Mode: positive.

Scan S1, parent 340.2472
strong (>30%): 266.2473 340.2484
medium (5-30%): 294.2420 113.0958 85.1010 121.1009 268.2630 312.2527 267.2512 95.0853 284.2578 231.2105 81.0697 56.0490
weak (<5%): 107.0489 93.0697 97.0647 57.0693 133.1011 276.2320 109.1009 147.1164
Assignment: The ion is C19H34NO4+. Eluted at 5.8 min.
Peak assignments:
  340.2484 = precursor
  312.2527 = C18H34NO3+ (CO lost)
  294.2420 = C18H32NO2+ (CH2O2 lost)
  284.2578 = C17H34NO2+ (C2O2 lost)
  268.2630 = C17H34NO+ (C2O3 lost)
  266.2473 = C17H32NO+ (C2H2O3 lost)
  231.2105 = C17H27+
  113.0958 = C7H13O+
  107.0489 = C7H7O+
  95.0853 = C7H11+
  93.0697 = C7H9+
  85.1010 = C6H13+
  81.0697 = C6H9+
  56.0490 = C3H6N+

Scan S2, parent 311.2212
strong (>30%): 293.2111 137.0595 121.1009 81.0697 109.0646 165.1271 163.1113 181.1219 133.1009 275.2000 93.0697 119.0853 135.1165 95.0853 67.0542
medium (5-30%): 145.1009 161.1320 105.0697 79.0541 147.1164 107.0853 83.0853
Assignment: The ion is C18H31O4+. Eluted at 5.8 min.
Peak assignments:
  293.2111 = C18H29O3+ (H2O lost)
  275.2000 = C18H27O2+ (2 H2O lost)
  181.1219 = C11H17O2+
  165.1271 = C11H17O+
  163.1113 = C11H15O+
  161.1320 = C12H17+
  147.1164 = C11H15+
  145.1009 = C11H13+
  137.0595 = C8H9O2+
  135.1165 = C10H15+
  133.1009 = C10H13+
  119.0853 = C9H11+
  109.0646 = C7H9O+
  107.0853 = C8H11+
  105.0697 = C8H9+
  95.0853 = C7H11+
  93.0697 = C7H9+
  83.0853 = C6H11+
  81.0697 = C6H9+
  79.0541 = C6H7+
  67.0542 = C5H7+

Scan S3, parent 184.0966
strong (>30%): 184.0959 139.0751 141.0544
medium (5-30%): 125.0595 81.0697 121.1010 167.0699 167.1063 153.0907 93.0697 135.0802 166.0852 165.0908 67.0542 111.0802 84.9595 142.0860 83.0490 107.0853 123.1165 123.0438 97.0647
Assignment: Ion C9H14NO3+, likely [M+H]+ of C9H13NO3; structure open. Eluted at 5.8 min.
Peak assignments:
  184.0959 = precursor
  167.0699 = C9H11O3+ (NH3 lost)
  166.0852 = C9H12NO2+ (H2O lost)
  142.0860 = C7H12NO2+ (C2H2O lost)
  141.0544 = C7H9O3+ (C2H5N lost)
  139.0751 = C8H11O2+ (CH3NO lost)
  125.0595 = C7H9O2+ (C2H5NO lost)
  123.0438 = C7H7O2+ (C2H7NO lost)
  111.0802 = C7H11O+ (C2H3NO2 lost)
  107.0853 = C8H11+ (CH3NO3 lost)
  97.0647 = C6H9O+ (C3H5NO2 lost)
  93.0697 = C7H9+ (C2H5NO3 lost)
  83.0490 = C5H7O+
  81.0697 = C6H9+
  67.0542 = C5H7+
Possible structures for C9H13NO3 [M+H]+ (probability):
  3-Aipta, CC(=O)C1=C(O)C(C(C)C)NC1=O: 0.19
  other: 0.81

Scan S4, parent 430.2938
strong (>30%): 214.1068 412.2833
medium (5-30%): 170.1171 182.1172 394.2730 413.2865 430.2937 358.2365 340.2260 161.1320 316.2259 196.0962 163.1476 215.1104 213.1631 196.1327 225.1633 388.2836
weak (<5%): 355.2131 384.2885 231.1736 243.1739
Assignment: [M+H]+ of C26H39NO4; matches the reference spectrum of Oc1c(C(=O)C2C3C(C)CC(C)CC3C=CC2C2(C)OC2C)c(O)n(C)c1C(C)CC. Eluted at 5.9 min.
Peak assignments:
  430.2937 = precursor
  412.2833 = C26H38NO3+ (H2O lost)
  394.2730 = C26H36NO2+ (2 H2O lost)
  388.2836 = C24H38NO3+ (C2H2O lost)
  384.2885 = C25H38NO2+ (CH2O2 lost)
  358.2365 = C22H32NO3+ (C4H8O lost)
  340.2260 = C22H30NO2+ (C4H10O2 lost)
  316.2259 = C20H30NO2+
  243.1739 = C17H23O+
  231.1736 = C16H23O+
  225.1633 = C17H21+
  214.1068 = C10H16NO4+
  213.1631 = C16H21+
  196.1327 = C11H18NO2+
  196.0962 = C10H14NO3+
  182.1172 = C10H16NO2+
  170.1171 = C9H16NO2+
  163.1476 = C12H19+
  161.1320 = C12H17+

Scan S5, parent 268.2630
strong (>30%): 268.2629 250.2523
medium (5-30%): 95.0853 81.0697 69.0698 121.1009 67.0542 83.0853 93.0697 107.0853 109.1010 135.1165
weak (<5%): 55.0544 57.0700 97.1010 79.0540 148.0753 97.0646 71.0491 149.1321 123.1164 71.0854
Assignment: The ion is C17H34NO+. Eluted at 5.9 min.
Peak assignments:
  268.2629 = precursor
  250.2523 = C17H32N+ (H2O lost)
  135.1165 = C10H15+
  123.1164 = C9H15+
  109.1010 = C8H13+
  107.0853 = C8H11+
  97.1010 = C7H13+
  97.0646 = C6H9O+
  95.0853 = C7H11+
  93.0697 = C7H9+
  83.0853 = C6H11+
  81.0697 = C6H9+
  79.0540 = C6H7+
  71.0854 = C5H11+
  71.0491 = C4H7O+
  69.0698 = C5H9+
  67.0542 = C5H7+
  57.0700 = C4H9+
  55.0544 = C4H7+

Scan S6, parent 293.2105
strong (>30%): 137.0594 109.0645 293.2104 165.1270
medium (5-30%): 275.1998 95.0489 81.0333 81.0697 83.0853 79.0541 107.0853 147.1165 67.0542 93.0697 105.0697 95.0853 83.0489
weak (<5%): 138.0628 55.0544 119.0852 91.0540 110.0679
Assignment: The ion is C18H29O3+. Eluted at 5.9 min.
Peak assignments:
  293.2104 = precursor
  275.1998 = C18H27O2+ (H2O lost)
  165.1270 = C11H17O+
  147.1165 = C11H15+
  137.0594 = C8H9O2+
  119.0852 = C9H11+
  109.0645 = C7H9O+
  107.0853 = C8H11+
  105.0697 = C8H9+
  95.0853 = C7H11+
  95.0489 = C6H7O+
  93.0697 = C7H9+
  83.0853 = C6H11+
  83.0489 = C5H7O+
  81.0697 = C6H9+
  81.0333 = C5H5O+
  79.0541 = C6H7+
  67.0542 = C5H7+
  55.0544 = C4H7+

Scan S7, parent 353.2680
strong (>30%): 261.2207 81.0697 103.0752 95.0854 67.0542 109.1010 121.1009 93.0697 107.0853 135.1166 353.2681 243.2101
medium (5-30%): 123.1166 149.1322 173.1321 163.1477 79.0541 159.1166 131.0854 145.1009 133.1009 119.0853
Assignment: Lipid MG 18:3 (C21H36O4, [M+H]+); chains and positions are not fixed. Eluted at 5.9 min.
Peak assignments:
  353.2681 = precursor
  261.2207 = C18H29O+ (C3H8O3 lost)
  243.2101 = C18H27+
  173.1321 = C13H17+
  163.1477 = C12H19+
  159.1166 = C12H15+
  149.1322 = C11H17+
  145.1009 = C11H13+
  135.1166 = C10H15+
  133.1009 = C10H13+
  131.0854 = C10H11+
  123.1166 = C9H15+
  119.0853 = C9H11+
  109.1010 = C8H13+
  107.0853 = C8H11+
  103.0752 = C5H11O2+
  95.0854 = C7H11+
  93.0697 = C7H9+
  81.0697 = C6H9+
  79.0541 = C6H7+
  67.0542 = C5H7+

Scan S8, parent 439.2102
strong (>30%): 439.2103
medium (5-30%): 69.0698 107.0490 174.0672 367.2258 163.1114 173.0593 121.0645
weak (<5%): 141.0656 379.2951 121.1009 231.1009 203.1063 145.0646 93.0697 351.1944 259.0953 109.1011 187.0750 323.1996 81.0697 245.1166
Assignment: Ion C26H31O6+, likely [M+H]+ of C26H30O6; structure open. Eluted at 5.9 min.
Peak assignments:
  439.2103 = precursor
  367.2258 = C24H31O3+ (C2O3 lost)
  351.1944 = C23H27O3+ (C3H4O3 lost)
  323.1996 = C22H27O2+
  259.0953 = C15H15O4+
  245.1166 = C15H17O3+
  231.1009 = C14H15O3+
  203.1063 = C13H15O2+
  187.0750 = C12H11O2+
  174.0672 = C11H10O2+•
  173.0593 = C11H9O2+
  163.1114 = C11H15O+
  145.0646 = C10H9O+
  121.0645 = C8H9O+
  109.1011 = C8H13+
  107.0490 = C7H7O+
  93.0697 = C7H9+
  81.0697 = C6H9+
  69.0698 = C5H9+
Possible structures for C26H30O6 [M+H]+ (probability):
  CCC(C)C=CC=CC=CC(=O)C=C(O)C1=C2CC3=C(COC(C)C3)C(=O)C2(C)OC1=O (in silico): 0.10
  other: 0.90

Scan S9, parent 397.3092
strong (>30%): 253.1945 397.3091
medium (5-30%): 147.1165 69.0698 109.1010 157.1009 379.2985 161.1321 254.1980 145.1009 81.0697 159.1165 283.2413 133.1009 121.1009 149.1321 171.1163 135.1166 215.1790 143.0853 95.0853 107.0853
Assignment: The ion is C27H41O2+. Eluted at 5.9 min.
Peak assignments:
  397.3091 = precursor
  379.2985 = C27H39O+ (H2O lost)
  283.2413 = C21H31+
  253.1945 = C19H25+
  215.1790 = C16H23+
  171.1163 = C13H15+
  161.1321 = C12H17+
  159.1165 = C12H15+
  157.1009 = C12H13+
  149.1321 = C11H17+
  147.1165 = C11H15+
  145.1009 = C11H13+
  143.0853 = C11H11+
  135.1166 = C10H15+
  133.1009 = C10H13+
  109.1010 = C8H13+
  107.0853 = C8H11+
  95.0853 = C7H11+
  81.0697 = C6H9+
  69.0698 = C5H9+

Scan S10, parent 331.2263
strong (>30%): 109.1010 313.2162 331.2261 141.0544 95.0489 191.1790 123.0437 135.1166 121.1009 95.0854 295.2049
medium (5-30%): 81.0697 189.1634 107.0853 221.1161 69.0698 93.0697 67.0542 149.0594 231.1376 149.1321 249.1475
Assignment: Ion C21H31O3+, likely [M+H]+ of C21H30O3; structure open. Class: Prenol lipids. Eluted at 5.9 min.
Peak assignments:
  331.2261 = precursor
  313.2162 = C21H29O2+ (H2O lost)
  295.2049 = C21H27O+ (2 H2O lost)
  249.1475 = C15H21O3+ (C6H10 lost)
  231.1376 = C15H19O2+
  221.1161 = C13H17O3+
  191.1790 = C14H23+
  189.1634 = C14H21+
  149.1321 = C11H17+
  149.0594 = C9H9O2+
  141.0544 = C7H9O3+
  135.1166 = C10H15+
  123.0437 = C7H7O2+
  109.1010 = C8H13+
  107.0853 = C8H11+
  95.0854 = C7H11+
  95.0489 = C6H7O+
  93.0697 = C7H9+
  81.0697 = C6H9+
  69.0698 = C5H9+
  67.0542 = C5H7+

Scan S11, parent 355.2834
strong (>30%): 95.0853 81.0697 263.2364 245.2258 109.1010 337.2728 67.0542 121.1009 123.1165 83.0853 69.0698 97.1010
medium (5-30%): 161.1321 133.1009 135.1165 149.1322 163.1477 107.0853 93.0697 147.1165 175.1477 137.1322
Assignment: The ion is C21H39O4+. Eluted at 6.0 min.
Peak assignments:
  337.2728 = C21H37O3+ (H2O lost)
  263.2364 = C18H31O+ (C3H8O3 lost)
  245.2258 = C18H29+
  175.1477 = C13H19+
  163.1477 = C12H19+
  161.1321 = C12H17+
  149.1322 = C11H17+
  147.1165 = C11H15+
  137.1322 = C10H17+
  135.1165 = C10H15+
  133.1009 = C10H13+
  123.1165 = C9H15+
  109.1010 = C8H13+
  107.0853 = C8H11+
  97.1010 = C7H13+
  95.0853 = C7H11+
  93.0697 = C7H9+
  83.0853 = C6H11+
  81.0697 = C6H9+
  69.0698 = C5H9+
  67.0542 = C5H7+

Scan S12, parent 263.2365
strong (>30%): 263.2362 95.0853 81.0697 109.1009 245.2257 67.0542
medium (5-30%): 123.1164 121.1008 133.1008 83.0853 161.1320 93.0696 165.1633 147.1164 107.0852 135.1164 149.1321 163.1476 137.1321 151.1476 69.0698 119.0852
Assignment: The ion is C18H31O+. Class: Fatty Acyls. Eluted at 6.0 min.
Peak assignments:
  263.2362 = precursor
  245.2257 = C18H29+ (H2O lost)
  165.1633 = C12H21+ (C6H10O lost)
  163.1476 = C12H19+
  161.1320 = C12H17+
  151.1476 = C11H19+
  149.1321 = C11H17+
  147.1164 = C11H15+
  137.1321 = C10H17+
  135.1164 = C10H15+
  133.1008 = C10H13+
  123.1164 = C9H15+
  119.0852 = C9H11+
  109.1009 = C8H13+
  107.0852 = C8H11+
  95.0853 = C7H11+
  93.0696 = C7H9+
  83.0853 = C6H11+
  81.0697 = C6H9+
  69.0698 = C5H9+
  67.0542 = C5H7+

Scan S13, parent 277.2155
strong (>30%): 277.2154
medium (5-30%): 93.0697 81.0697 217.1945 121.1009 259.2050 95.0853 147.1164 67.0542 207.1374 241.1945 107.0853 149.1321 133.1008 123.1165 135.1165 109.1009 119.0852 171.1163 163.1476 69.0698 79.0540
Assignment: The ion is C18H29O2+. Class: Fatty Acyls. May be an in-source fragment. Eluted at 6.1 min.
Peak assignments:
  277.2154 = precursor
  259.2050 = C18H27O+ (H2O lost)
  241.1945 = C18H25+ (2 H2O lost)
  217.1945 = C16H25+ (C2H4O2 lost)
  207.1374 = C13H19O2+ (C5H10 lost)
  163.1476 = C12H19+
  149.1321 = C11H17+
  147.1164 = C11H15+
  135.1165 = C10H15+
  133.1008 = C10H13+
  123.1165 = C9H15+
  119.0852 = C9H11+
  109.1009 = C8H13+
  107.0853 = C8H11+
  95.0853 = C7H11+
  93.0697 = C7H9+
  81.0697 = C6H9+
  79.0540 = C6H7+
  69.0698 = C5H9+
  67.0542 = C5H7+

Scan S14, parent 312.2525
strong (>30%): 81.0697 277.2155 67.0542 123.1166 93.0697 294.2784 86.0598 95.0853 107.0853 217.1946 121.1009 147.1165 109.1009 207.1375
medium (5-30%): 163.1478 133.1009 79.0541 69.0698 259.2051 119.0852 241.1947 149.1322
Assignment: The ion is C18H34NO3+. Eluted at 6.1 min.
Peak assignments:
  277.2155 = C18H29O2+ (H2O + NH3 lost)
  259.2051 = C18H27O+ (2 H2O + NH3 lost)
  241.1947 = C18H25+ (H9NO3 lost)
  217.1946 = C16H25+ (C2H9NO3 lost)
  163.1478 = C12H19+
  149.1322 = C11H17+
  147.1165 = C11H15+
  133.1009 = C10H13+
  123.1166 = C9H15+
  119.0852 = C9H11+
  109.1009 = C8H13+
  107.0853 = C8H11+
  95.0853 = C7H11+
  93.0697 = C7H9+
  81.0697 = C6H9+
  79.0541 = C6H7+
  69.0698 = C5H9+
  67.0542 = C5H7+

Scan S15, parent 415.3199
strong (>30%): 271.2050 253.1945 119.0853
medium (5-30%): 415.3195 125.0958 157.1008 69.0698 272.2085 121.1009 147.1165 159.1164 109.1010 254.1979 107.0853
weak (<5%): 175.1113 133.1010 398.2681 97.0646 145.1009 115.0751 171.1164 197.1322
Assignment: Formula C27H42O3, ion [M+H]+. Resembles diosgenin (CC1CCC2(OC1)OC1CC3C4CC=C5CC(O)CCC5(C)C4CCC3(C)C1C2C) but not peak for peak; possibly an isomer. Class: Lipids and lipid-like molecules > Prenol lipids. Eluted at 6.1 min.
Peak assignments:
  415.3195 = precursor
  271.2050 = C19H27O+
  253.1945 = C19H25+
  197.1322 = C15H17+
  175.1113 = C12H15O+
  171.1164 = C13H15+
  159.1164 = C12H15+
  157.1008 = C12H13+
  147.1165 = C11H15+
  145.1009 = C11H13+
  133.1010 = C10H13+
  125.0958 = C8H13O+
  119.0853 = C9H11+
  115.0751 = C6H11O2+
  109.1010 = C8H13+
  107.0853 = C8H11+

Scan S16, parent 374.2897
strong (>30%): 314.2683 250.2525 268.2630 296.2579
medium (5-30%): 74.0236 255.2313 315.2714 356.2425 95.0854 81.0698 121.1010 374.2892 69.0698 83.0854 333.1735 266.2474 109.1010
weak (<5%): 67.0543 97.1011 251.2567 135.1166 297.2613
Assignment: Ion C20H40NO5+, likely [M+H]+ of C20H39NO5; structure open. Class: Carboxylic acids and derivatives. Eluted at 6.2 min.
Peak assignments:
  374.2892 = precursor
  314.2683 = C18H36NO3+ (C2H4O2 lost)
  296.2579 = C18H34NO2+ (C2H6O3 lost)
  268.2630 = C17H34NO+
  266.2474 = C17H32NO+
  255.2313 = C16H31O2+
  250.2525 = C17H32N+
  135.1166 = C10H15+
  109.1010 = C8H13+
  97.1011 = C7H13+
  95.0854 = C7H11+
  83.0854 = C6H11+
  81.0698 = C6H9+
  74.0236 = C2H4NO2+
  69.0698 = C5H9+
  67.0543 = C5H7+
Possible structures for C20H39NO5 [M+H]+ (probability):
  CCCCCCCCCCCCCC(CC(O)C(N)C(=O)O)OC(C)=O (in silico): 0.12
  other: 0.88

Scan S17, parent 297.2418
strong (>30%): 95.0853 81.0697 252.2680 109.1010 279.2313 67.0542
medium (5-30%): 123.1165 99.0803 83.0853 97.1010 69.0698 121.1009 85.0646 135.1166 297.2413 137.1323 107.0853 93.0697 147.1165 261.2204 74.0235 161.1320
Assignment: The ion is C18H33O3+. Eluted at 6.2 min.
Peak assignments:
  297.2413 = precursor
  279.2313 = C18H31O2+ (H2O lost)
  261.2204 = C18H29O+ (2 H2O lost)
  161.1320 = C12H17+
  147.1165 = C11H15+
  137.1323 = C10H17+
  135.1166 = C10H15+
  123.1165 = C9H15+
  109.1010 = C8H13+
  107.0853 = C8H11+
  99.0803 = C6H11O+
  97.1010 = C7H13+
  95.0853 = C7H11+
  93.0697 = C7H9+
  85.0646 = C5H9O+
  83.0853 = C6H11+
  81.0697 = C6H9+
  69.0698 = C5H9+
  67.0542 = C5H7+

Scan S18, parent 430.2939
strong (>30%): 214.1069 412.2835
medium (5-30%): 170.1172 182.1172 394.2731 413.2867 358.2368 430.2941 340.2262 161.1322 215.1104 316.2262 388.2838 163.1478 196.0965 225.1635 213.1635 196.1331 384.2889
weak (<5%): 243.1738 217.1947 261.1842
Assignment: C26H39NO4, [M+H]+, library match (level 2). SMILES CCC(C)c1c(O)c(C(=O)C2C3C(C)CC(C)CC3C=CC2C2(C)OC2C)c(O)n1C. Eluted at 6.2 min.
Peak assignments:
  430.2941 = precursor
  412.2835 = C26H38NO3+ (H2O lost)
  394.2731 = C26H36NO2+ (2 H2O lost)
  388.2838 = C24H38NO3+ (C2H2O lost)
  384.2889 = C25H38NO2+ (CH2O2 lost)
  358.2368 = C22H32NO3+ (C4H8O lost)
  340.2262 = C22H30NO2+ (C4H10O2 lost)
  316.2262 = C20H30NO2+
  261.1842 = C17H25O2+
  243.1738 = C17H23O+
  225.1635 = C17H21+
  217.1947 = C16H25+
  214.1069 = C10H16NO4+
  213.1635 = C16H21+
  196.1331 = C11H18NO2+
  196.0965 = C10H14NO3+
  182.1172 = C10H16NO2+
  170.1172 = C9H16NO2+
  163.1478 = C12H19+
  161.1322 = C12H17+

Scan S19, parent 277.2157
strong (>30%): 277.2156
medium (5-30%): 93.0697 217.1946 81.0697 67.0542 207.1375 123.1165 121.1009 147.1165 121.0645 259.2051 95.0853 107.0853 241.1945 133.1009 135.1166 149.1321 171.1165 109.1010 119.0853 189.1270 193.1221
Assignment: The ion is C18H29O2+. Class: Fatty Acyls. Eluted at 6.3 min.
Peak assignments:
  277.2156 = precursor
  259.2051 = C18H27O+ (H2O lost)
  241.1945 = C18H25+ (2 H2O lost)
  217.1946 = C16H25+ (C2H4O2 lost)
  207.1375 = C13H19O2+ (C5H10 lost)
  193.1221 = C12H17O2+ (C6H12 lost)
  189.1270 = C13H17O+ (C5H12O lost)
  149.1321 = C11H17+
  147.1165 = C11H15+
  135.1166 = C10H15+
  133.1009 = C10H13+
  123.1165 = C9H15+
  121.0645 = C8H9O+
  119.0853 = C9H11+
  109.1010 = C8H13+
  107.0853 = C8H11+
  95.0853 = C7H11+
  93.0697 = C7H9+
  81.0697 = C6H9+
  67.0542 = C5H7+

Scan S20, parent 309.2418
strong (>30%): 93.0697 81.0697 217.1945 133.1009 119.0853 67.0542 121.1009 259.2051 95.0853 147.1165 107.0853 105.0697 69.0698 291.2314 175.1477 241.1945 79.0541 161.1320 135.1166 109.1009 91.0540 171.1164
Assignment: The ion is C19H33O3+. Eluted at 6.3 min.
Peak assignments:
  291.2314 = C19H31O2+ (H2O lost)
  259.2051 = C18H27O+ (CH6O2 lost)
  241.1945 = C18H25+ (CH8O3 lost)
  217.1945 = C16H25+ (C3H8O3 lost)
  175.1477 = C13H19+
  161.1320 = C12H17+
  147.1165 = C11H15+
  135.1166 = C10H15+
  133.1009 = C10H13+
  119.0853 = C9H11+
  109.1009 = C8H13+
  107.0853 = C8H11+
  105.0697 = C8H9+
  95.0853 = C7H11+
  93.0697 = C7H9+
  91.0540 = C7H7+
  81.0697 = C6H9+
  79.0541 = C6H7+
  69.0698 = C5H9+
  67.0542 = C5H7+

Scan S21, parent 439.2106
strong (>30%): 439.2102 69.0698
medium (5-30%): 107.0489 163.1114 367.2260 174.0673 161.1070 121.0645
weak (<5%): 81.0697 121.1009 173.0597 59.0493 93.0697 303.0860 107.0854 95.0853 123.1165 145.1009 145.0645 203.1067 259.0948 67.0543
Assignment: The ion is C26H31O6+. Eluted at 6.3 min.
Peak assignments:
  439.2102 = precursor
  367.2260 = C24H31O3+ (C2O3 lost)
  303.0860 = C16H15O6+
  203.1067 = C13H15O2+
  174.0673 = C11H10O2+•
  173.0597 = C11H9O2+
  163.1114 = C11H15O+
  145.1009 = C11H13+
  145.0645 = C10H9O+
  123.1165 = C9H15+
  121.0645 = C8H9O+
  107.0854 = C8H11+
  107.0489 = C7H7O+
  95.0853 = C7H11+
  93.0697 = C7H9+
  81.0697 = C6H9+
  69.0698 = C5H9+
  67.0543 = C5H7+
  59.0493 = C3H7O+

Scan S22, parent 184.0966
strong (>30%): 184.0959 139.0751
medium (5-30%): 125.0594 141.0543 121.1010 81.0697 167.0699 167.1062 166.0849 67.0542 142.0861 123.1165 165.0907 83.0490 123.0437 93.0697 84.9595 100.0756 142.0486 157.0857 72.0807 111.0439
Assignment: Ion C9H14NO3+, likely [M+H]+ of C9H13NO3; structure open. Eluted at 6.3 min.
Peak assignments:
  184.0959 = precursor
  167.0699 = C9H11O3+ (NH3 lost)
  157.0857 = C8H13O3+ (HCN lost)
  142.0861 = C7H12NO2+ (C2H2O lost)
  142.0486 = C6H8NO3+ (C3H6 lost)
  141.0543 = C7H9O3+ (C2H5N lost)
  139.0751 = C8H11O2+ (CH3NO lost)
  125.0594 = C7H9O2+ (C2H5NO lost)
  123.0437 = C7H7O2+ (C2H7NO lost)
  111.0439 = C6H7O2+ (C3H7NO lost)
  100.0756 = C5H10NO+ (C4H4O2 lost)
  93.0697 = C7H9+ (C2H5NO3 lost)
  83.0490 = C5H7O+
  81.0697 = C6H9+
  72.0807 = C4H10N+
  67.0542 = C5H7+
Possible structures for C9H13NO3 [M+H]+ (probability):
  3-Aipta, CC(=O)C1=C(O)C(C(C)C)NC1=O: 0.20
  other: 0.80

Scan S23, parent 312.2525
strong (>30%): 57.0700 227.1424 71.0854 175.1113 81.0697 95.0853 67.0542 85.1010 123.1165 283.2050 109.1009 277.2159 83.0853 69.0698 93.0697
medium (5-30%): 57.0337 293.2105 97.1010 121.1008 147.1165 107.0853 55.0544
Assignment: The ion is C18H34NO3+. May be an in-source fragment. Eluted at 6.3 min.
Peak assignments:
  277.2159 = C18H29O2+ (H2O + NH3 lost)
  147.1165 = C11H15+
  123.1165 = C9H15+
  109.1009 = C8H13+
  107.0853 = C8H11+
  97.1010 = C7H13+
  95.0853 = C7H11+
  93.0697 = C7H9+
  85.1010 = C6H13+
  83.0853 = C6H11+
  81.0697 = C6H9+
  71.0854 = C5H11+
  69.0698 = C5H9+
  67.0542 = C5H7+
  57.0700 = C4H9+
  57.0337 = C3H5O+
  55.0544 = C4H7+

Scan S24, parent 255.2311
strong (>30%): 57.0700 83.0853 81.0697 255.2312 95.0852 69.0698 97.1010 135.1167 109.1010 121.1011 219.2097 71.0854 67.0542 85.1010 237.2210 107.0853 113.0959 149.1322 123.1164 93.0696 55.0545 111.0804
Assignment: The ion is C16H31O2+. Class: Fatty Acyls. Eluted at 6.3 min.
Peak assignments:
  255.2312 = precursor
  237.2210 = C16H29O+ (H2O lost)
  219.2097 = C16H27+ (2 H2O lost)
  135.1167 = C10H15+
  123.1164 = C9H15+
  113.0959 = C7H13O+
  111.0804 = C7H11O+
  109.1010 = C8H13+
  107.0853 = C8H11+
  97.1010 = C7H13+
  95.0852 = C7H11+
  93.0696 = C7H9+
  85.1010 = C6H13+
  83.0853 = C6H11+
  81.0697 = C6H9+
  71.0854 = C5H11+
  69.0698 = C5H9+
  67.0542 = C5H7+
  57.0700 = C4H9+
  55.0545 = C4H7+

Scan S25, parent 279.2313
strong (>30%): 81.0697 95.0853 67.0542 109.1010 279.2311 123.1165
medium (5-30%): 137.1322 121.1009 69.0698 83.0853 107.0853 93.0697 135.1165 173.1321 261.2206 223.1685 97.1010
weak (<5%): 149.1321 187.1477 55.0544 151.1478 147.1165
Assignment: The ion is C18H31O2+. Class: Fatty Acyls. Eluted at 6.3 min.
Peak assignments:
  279.2311 = precursor
  261.2206 = C18H29O+ (H2O lost)
  223.1685 = C14H23O2+ (C4H8 lost)
  151.1478 = C11H19+
  149.1321 = C11H17+
  147.1165 = C11H15+
  137.1322 = C10H17+
  135.1165 = C10H15+
  123.1165 = C9H15+
  109.1010 = C8H13+
  107.0853 = C8H11+
  97.1010 = C7H13+
  95.0853 = C7H11+
  93.0697 = C7H9+
  83.0853 = C6H11+
  81.0697 = C6H9+
  69.0698 = C5H9+
  67.0542 = C5H7+
  55.0544 = C4H7+

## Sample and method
Source: Alternaria
Instrument: Q Exactive
Method: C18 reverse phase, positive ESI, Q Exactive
Material: fungal culture extract
Time: 3 weeks
Extract: ethyl acetate
Title: Chemical and Genetic Fungal Diversity
Tags: LCMS, ALTERNARIA
